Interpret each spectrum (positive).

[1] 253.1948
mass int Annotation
81.0700 8 C6H9+
93.0700 8 C7H9+
95.0858 6 C7H11+
105.0699 6 C8H9+
109.0648 8
135.1172 5 C10H15+
143.0858 7 C11H11+
157.1014 7 C12H13+
169.1016 7 C13H13+
171.1171 28 C13H15+
175.1121 5
183.1171 19 C14H15+
189.1278 18
197.0806 8
197.1330 23 C15H17+
211.1490 7 C16H19+
235.1331 17
253.1959 100 C19H25+ precursor
Interpretation: The ion is C19H25+. Estimated probability 0.99. Observed at 222 s.
Ranked candidates: Dehydroepiandrosterone, CC12CCC3C(CC=C4CC(O)CCC43C)C1CCC2=O as [M+H-2H2O]+ (36%); CC12CCC(O)CC1=CC=C1C2=CCC2(C)CCCC12 as [M+H-H2O]+ (14%); 18-Norabieta-8,11,13-triene-4,15-diol, CC(C)(O)c1ccc2c(c1)CCC1C(C)(O)CCCC21C as [M+H-2H2O]+ (4%); C=CC1(C)C=C2CCC3C(=C)C(O)CCC3(C)C2CC1O as [M+H-2H2O]+ (4%); CC1(O)CCC2C3CCC4=CCCCC4=C3C=CC21C as [M+H-H2O]+ (4%); other (38%)

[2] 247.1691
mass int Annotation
62.9069 10
91.9111 10
95.0861 9 C7H11+
105.0699 14 C8H9+
119.0858 13 C9H11+
124.0871 36
131.0854 12 C10H11+
133.1011 15 C10H13+
145.1014 35 C11H13+
183.1186 10
187.1484 34 C14H19+
201.1274 10 C14H17O+
201.1637 48 C15H21+
211.1500 14
229.1188 10
229.1591 39 C16H21O+
247.1694 100 C16H23O2+ precursor
Interpretation: The ion is C16H23O2+. Estimated probability 1.00. Observed at 223 s.

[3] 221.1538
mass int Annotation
67.0546 8 C5H7+
79.0546 8 C6H7+
81.0703 16 C6H9+
93.0699 12 C7H9+
95.0855 8 C7H11+
105.0701 15 C8H9+
107.0857 15 C8H11+
119.0855 42 C9H11+
121.1012 15 C9H13+
123.0807 9 C8H11O+
133.1012 18 C10H13+
161.1328 56 C12H17+
175.0278 21
175.1485 37 C13H19+
185.1326 17 C14H17+
193.1589 100 C13H21O+
203.1432 25 C14H19O+
221.1534 63 C14H21O2+ precursor
Interpretation: The ion is C14H21O2+. Estimated probability 1.00. Observed at 223 s.

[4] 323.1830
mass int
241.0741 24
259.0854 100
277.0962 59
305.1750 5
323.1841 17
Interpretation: Not annotated. Observed at 223 s.

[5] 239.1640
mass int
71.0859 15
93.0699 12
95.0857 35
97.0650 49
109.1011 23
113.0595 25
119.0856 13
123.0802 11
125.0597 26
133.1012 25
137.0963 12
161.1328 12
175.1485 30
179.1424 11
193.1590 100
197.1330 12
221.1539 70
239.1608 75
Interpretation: No annotation. Observed at 224 s.

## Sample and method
Sample origin: Rattus norvegicus
MS platform: Q Exactive
Preparation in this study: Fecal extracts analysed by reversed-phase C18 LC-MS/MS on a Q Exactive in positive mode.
Treatment: prebiotic diet
Material: feces
Setting: chronic disruption of rhythms
Project: ONR Primary - Rat - fecal
